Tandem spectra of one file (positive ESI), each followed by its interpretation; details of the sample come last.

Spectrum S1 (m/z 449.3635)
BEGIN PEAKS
429.3867;7
335.2549;35 [C21H35O3+]
317.2155;5
223.1278;6
205.1267;5
167.0704;100 [C9H11O3+]
150.0612;4
149.0584;20 [C9H9O2+]
111.1113;4
107.0485;9 [C7H7O+]
END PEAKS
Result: Ion formula C28H49O4+; adduct and structure open. Eluted at 13.0 min.

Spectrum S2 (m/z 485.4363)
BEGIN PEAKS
410.3896;26
409.3833;100 [C30H49+ (loss of C3H8O2)]
243.1599;16
207.1343;17
205.1940;22 [C15H25+]
203.1796;17 [C15H23+]
191.1781;33 [C14H23+]
149.1323;26 [C11H17+]
123.1199;17
83.0889;15
END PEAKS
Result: Ion formula C33H57O2+; adduct and structure open. Eluted at 17.4 min.

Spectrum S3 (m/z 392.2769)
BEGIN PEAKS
331.2638;1
280.1562;1
279.1568;9 [C16H23O4+]
168.0363;3
167.0334;29 [C8H7O4+]
150.0267;10
149.0236;100 [C8H5O3+]
113.1337;2
71.0876;1
END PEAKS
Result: Ion formula C23H38NO4+; adduct and structure open. Class: Benzene and substituted derivatives. Eluted at 13.4 min.

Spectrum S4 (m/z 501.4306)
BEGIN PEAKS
501.4349;38 [precursor]
425.3797;100 [C30H49O+ (loss of C3H8O2)]
217.1953;15 [C16H25+]
203.1785;25 [C15H23+]
191.1796;23 [C14H23+]
189.1638;21 [C14H21+]
161.1327;30 [C12H17+]
135.1154;22 [C10H15+]
119.0837;16 [C9H11+]
95.0852;14 [C7H11+]
END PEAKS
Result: Tentative composition C33H57O3+. Eluted at 12.9 min.

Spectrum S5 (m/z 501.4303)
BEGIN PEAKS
443.3883;13 [C30H51O2+ (loss of C3H6O)]
426.3755;23
425.3754;100 [C30H49O+ (loss of C3H8O2)]
407.3653;9 [C30H47+ (loss of C3H10O3)]
205.1983;5
203.1760;9
191.1768;27 [C14H23+]
159.1201;5
149.1349;6
109.1001;6 [C8H13+]
END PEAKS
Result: Ion formula C33H57O3+; adduct and structure open. Eluted at 12.9 min.
Ranked candidates for C33H56O3 [M+H]+: 0.09 CC(CCC1OC(C)(C)OC1(C)C)C1CCC2(C)C3CCC4C(C)(C)C(O)CCC45CC35CCC12C; 0.04 C=C(CCC1OC(C)(C)OC1(C)C)C1CCC2(C)C1CCC1C3(C)CCC(O)C(C)(C)C3CCC12C; 0.87 none of these

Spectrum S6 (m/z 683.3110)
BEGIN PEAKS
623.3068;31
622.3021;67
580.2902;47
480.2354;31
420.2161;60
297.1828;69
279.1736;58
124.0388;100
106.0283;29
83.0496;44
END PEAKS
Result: Not annotated. Eluted at 4.5 min.

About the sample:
Source given for the study: eudicotyledons
Acquired on: Maxis II q-TOF
Preparation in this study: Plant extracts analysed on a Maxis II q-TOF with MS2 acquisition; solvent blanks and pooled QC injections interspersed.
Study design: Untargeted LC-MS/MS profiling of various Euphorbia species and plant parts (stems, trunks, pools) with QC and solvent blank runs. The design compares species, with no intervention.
Material: stem
Dataset: Various plant parts
Tags: Euphorbia, LC-MS
